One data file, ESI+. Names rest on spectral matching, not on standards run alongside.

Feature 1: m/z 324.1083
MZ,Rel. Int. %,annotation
114.0546,100.0,C5H8NO2+
133.0280,49.0,C8H5O2+
151.0386,43.7,C8H7O3+
107.0489,23.0,C7H7O+
165.0539,21.5,C9H9O3+
109.0282,16.3,C6H5O2+
123.0437,12.6,C7H7O2+
179.0334,7.9,C9H7O4+
193.0487,6.3,C10H9O4+
137.0594,5.7,C8H9O2+
69.0335,5.7,C4H5O+
79.0538,5.7,C6H7+
105.0326,5.5,C7H5O+
121.0641,5.1,C8H9O+
135.0430,4.4,C8H7O2+
Annotation: Ion formula C15H18NO7+; adduct and structure open. Retention time: 349 s.

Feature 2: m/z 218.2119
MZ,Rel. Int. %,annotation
88.0752,100.0,C4H10NO+
128.9503,76.0,
70.0647,64.5,C4H8N+
55.9341,63.8,
57.0696,44.4,C4H9+
96.9606,38.1,
106.0858,35.5,C4H12NO2+
218.2116,23.6,C12H28NO2+ precursor
102.0908,23.5,C5H12NO+
114.9710,21.7,
90.9473,17.8,
135.9451,12.9,
71.0852,11.1,C5H11+
107.9496,9.8,
88.9681,9.4,
200.2005,9.0,C12H26NO+ (H2O lost)
148.9762,7.8,
146.9616,6.8,
72.9369,6.5,
146.0249,5.5,
60.0443,5.4,C2H6NO+
118.9423,5.4,
176.9707,5.4,
174.1613,4.9,
153.8683,4.8,
70.9573,4.6,
71.0961,4.6,
Annotation: Ion formula C12H28NO2+; adduct and structure open. Retention time: 351 s.
Candidates, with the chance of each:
2-[2-hydroxyethyl(octyl)amino]ethanol, CCCCCCCCN(CCO)CCO as [M+H]+ (0.34)
Dodecanoic acid, CCCCCCCCCCCC(=O)O as [M+NH4]+ (0.25)
something else (0.41)

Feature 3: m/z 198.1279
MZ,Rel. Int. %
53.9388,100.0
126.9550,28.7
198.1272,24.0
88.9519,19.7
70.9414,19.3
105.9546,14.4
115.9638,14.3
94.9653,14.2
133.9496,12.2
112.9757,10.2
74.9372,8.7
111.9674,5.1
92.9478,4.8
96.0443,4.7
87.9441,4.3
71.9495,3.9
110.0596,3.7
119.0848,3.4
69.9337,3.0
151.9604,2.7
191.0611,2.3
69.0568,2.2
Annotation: Not annotated. Retention time: 351 s.

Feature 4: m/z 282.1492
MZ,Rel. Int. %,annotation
250.0988,100.0,C17H14O2+•
234.1040,94.8,C17H14O+•
265.1223,71.6,C18H17O2+ (NH3 lost)
235.0754,60.4,
236.0833,14.8,C16H12O2+•
219.0805,13.7,C16H11O+ (C2H9NO lost)
218.0727,13.0,C16H10O+•
233.0963,12.9,C17H13O+ (CH7NO lost)
221.0962,11.5,C16H13O+ (C2H7NO lost)
205.1010,10.9,C16H13+ (C2H7NO2 lost)
203.0853,7.8,C16H11+ (C2H9NO2 lost)
207.0803,7.7,C15H11O+ (C3H9NO lost)
221.0598,6.2,
191.0854,5.1,C15H11+ (C3H9NO2 lost)
190.0775,4.8,
222.1039,4.6,
206.0725,4.1,
249.0910,3.6,
179.0854,3.3,
202.0777,2.6,
237.0907,2.4,
204.0934,2.4,
235.1102,2.4,
134.0962,2.3,
222.0671,2.1,
220.0884,2.1,
Annotation: Ion formula C18H20NO2+; adduct and structure open. Retention time: 356 s.

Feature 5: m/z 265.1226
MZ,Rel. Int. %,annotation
235.0752,100.0,C16H11O2+ (C2H6 lost)
234.1039,66.5,C17H14O+•
250.0986,43.0,C17H14O2+•
219.0803,38.1,C16H11O+ (C2H6O lost)
207.0803,25.4,C15H11O+ (C3H6O lost)
221.0960,21.6,C16H13O+ (C2H4O lost)
218.0726,19.7,C16H10O+•
191.0852,19.4,C15H11+ (C3H6O2 lost)
203.0852,18.9,C16H11+ (C2H6O2 lost)
179.0852,18.2,C14H11+ (C4H6O2 lost)
233.0959,12.9,C17H13O+ (CH4O lost)
205.1008,12.8,C16H13+ (C2H4O2 lost)
221.0595,12.6,C15H9O2+ (C3H8 lost)
265.1221,10.6,C18H17O2+ precursor
190.0773,10.6,C15H10+•
236.0836,8.4,
222.1035,6.9,
217.0649,6.8,C16H9O+ (C2H8O lost)
249.0904,6.0,C17H13O2+ (CH4 lost)
202.0773,5.1,
205.0639,4.5,C15H9O+ (C3H8O lost)
204.0932,4.5,
189.0691,4.3,C15H9+ (C3H8O2 lost)
193.1005,3.3,
178.0777,3.1,
206.0724,3.0,
128.0612,2.7,
165.0690,2.7,
Annotation: Ion formula C18H17O2+; adduct and structure open. Co-elutes with scan 4, which gives this ion as a fragment: possibly formed in the source. Retention time: 356 s.

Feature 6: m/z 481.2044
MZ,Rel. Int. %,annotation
437.2144,100.0,C21H34NaO8+ (CO2 lost)
395.2033,41.5,C19H32NaO7+ (C3H2O3 lost)
481.2043,24.0,C22H34NaO10+ precursor
233.1510,21.0,C13H22NaO2+
289.0518,9.1,C9H14NaO9+
245.0628,9.0,C8H14NaO7+
377.1933,7.7,
271.0400,5.3,
110.1340,4.5,
146.8774,4.4,
Annotation: Ion C22H34NaO10+, likely [M+Na]+ of C22H34O10; structure open. Retention time: 359 s.
Candidates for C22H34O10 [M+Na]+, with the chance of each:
CC1=CC(=O)CC(C)(C)C1CCC(C)OC1OC(COC(=O)CC(=O)O)C(O)C(O)C1O (0.35)
something else (0.65)

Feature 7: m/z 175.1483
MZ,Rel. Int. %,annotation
133.1008,100.0,C10H13+ (C3H6 lost)
119.0852,64.0,C9H11+ (C4H8 lost)
81.0695,55.3,C6H9+ (C7H10 lost)
105.0695,53.8,C8H9+ (C5H10 lost)
91.0539,31.1,C7H7+ (C6H12 lost)
95.0852,24.5,C7H11+ (C6H8 lost)
55.0541,17.6,C4H7+
79.0538,13.2,C6H7+ (C7H12 lost)
93.0696,13.1,C7H9+ (C6H10 lost)
69.0696,12.9,C5H9+
107.0851,12.4,C8H11+ (C5H8 lost)
131.0853,11.3,C10H11+ (C3H8 lost)
117.0697,8.7,C9H9+ (C4H10 lost)
67.0539,8.1,C5H7+
147.1169,7.1,C11H15+ (C2H4 lost)
53.9388,5.7,
145.1007,5.5,C11H13+ (C2H6 lost)
175.1481,3.8,C13H19+ precursor
92.9038,3.5,
55.9342,2.8,
70.0649,2.5,
51.9396,2.4,
88.9520,2.4,
70.9416,2.3,
128.9858,2.2,
95.0491,2.2,
Annotation: Ion formula C13H19+; adduct and structure open. Retention time: 359 s.

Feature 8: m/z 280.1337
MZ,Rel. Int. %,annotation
249.0907,100.0,C17H13O2+ (CH5N lost)
191.0852,55.8,C15H11+ (C3H7NO2 lost)
219.0803,52.2,C16H11O+ (C2H7NO lost)
207.0793,9.1,C15H11O+ (C3H7NO lost)
203.0842,7.0,C16H11+ (C2H7NO2 lost)
219.0570,6.3,
200.9179,5.5,
182.9084,4.3,
249.7812,4.1,
70.0965,3.6,
Annotation: Level 2: Remerine | C18H17NO2 | [M+H]+ | N1(C)CCc2cc3c(c4c2C1Cc1ccccc1-4)OCO3 No standard was run, so an isomer is possible. Retention time: 359 s.

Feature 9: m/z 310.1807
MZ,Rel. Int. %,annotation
58.0649,100.0,C3H8N+
265.1224,48.8,C18H17O2+ (C2H7N lost)
250.0989,32.2,C17H14O2+•
234.1040,17.6,C17H14O+•
235.0752,6.9,
236.0831,5.1,
267.1365,2.5,
105.0331,2.2,
233.0954,2.1,
Annotation: Ion formula C20H24NO2+; adduct and structure open. Retention time: 363 s.

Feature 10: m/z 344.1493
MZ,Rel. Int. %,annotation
175.0388,100.0,C10H7O3+
121.0644,60.4,C8H9O+ (piece *CCc1ccc(O)cc1)
207.0651,56.3,C11H11O4+ (piece *C(=O)C=Cc1cc(OC)c(O)c(OC)c1)
147.0438,54.8,C9H7O2+ coumaroyl acylium
119.0488,36.7,C8H7O+
91.0539,10.2,C7H7+ benzyl/tropylium
89.0592,9.3,
93.0698,7.4,C7H9+
125.9572,4.1,
178.1329,3.9,
162.9667,3.7,
Annotation: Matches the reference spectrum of N-trans-Sinapoyltyramine. Formula C19H21NO5, ion [M+H]+, structure COc1cc(C=CC(=O)NCCc2ccc(O)cc2)cc(OC)c1O. Retention time: 365 s.

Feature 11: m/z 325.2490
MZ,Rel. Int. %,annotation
154.1225,100.0,C9H16NO+
171.1493,18.5,C9H19N2O+
109.1010,17.1,C8H13+
67.0541,7.9,C5H7+
69.0697,4.1,C5H9+
137.0961,4.0,
119.0855,2.8,
136.1119,2.4,
95.0853,2.2,
Annotation: Ion C18H33N2O3+, likely [M+H]+ of C18H32N2O3; structure open. Retention time: 365 s.

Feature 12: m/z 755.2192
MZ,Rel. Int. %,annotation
207.0652,100.0,C11H11O4+
175.0388,52.7,C10H7O3+
337.0696,16.6,C19H13O6+
313.0711,16.4,C17H13O6+
147.0437,15.8,C9H7O2+
381.0970,12.4,C21H17O7+
405.0983,11.6,
379.0816,10.8,C21H15O7+
119.0489,9.8,C8H7O+
325.0703,9.8,C18H13O6+
409.0914,7.8,C22H17O8+
441.1191,7.7,
217.0489,6.6,C12H9O4+
391.0808,6.4,C22H15O7+
307.0606,5.9,C18H11O5+
295.0621,4.8,
393.0975,4.8,C22H17O7+
459.1080,4.4,C26H19O8+
349.0728,4.2,
427.1037,3.8,
423.1104,3.6,
447.1047,3.6,
495.1270,3.4,
435.3258,3.0,
258.9952,2.8,
152.0097,2.8,
156.8340,2.8,
145.0646,2.8,
Annotation: Ion C37H39O17+, likely [M+H]+ of C37H38O17; structure open. Class: Flavonoids. Retention time: 369 s.

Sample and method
Source: Piper arboreum
Sample: method: Orbitrap ID-X, LC-MS/MS
Data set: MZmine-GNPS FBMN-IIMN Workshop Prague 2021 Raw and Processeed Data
Keywords: Workshop, Test-Data, Non-targeted LC-MS/MS, Pepper
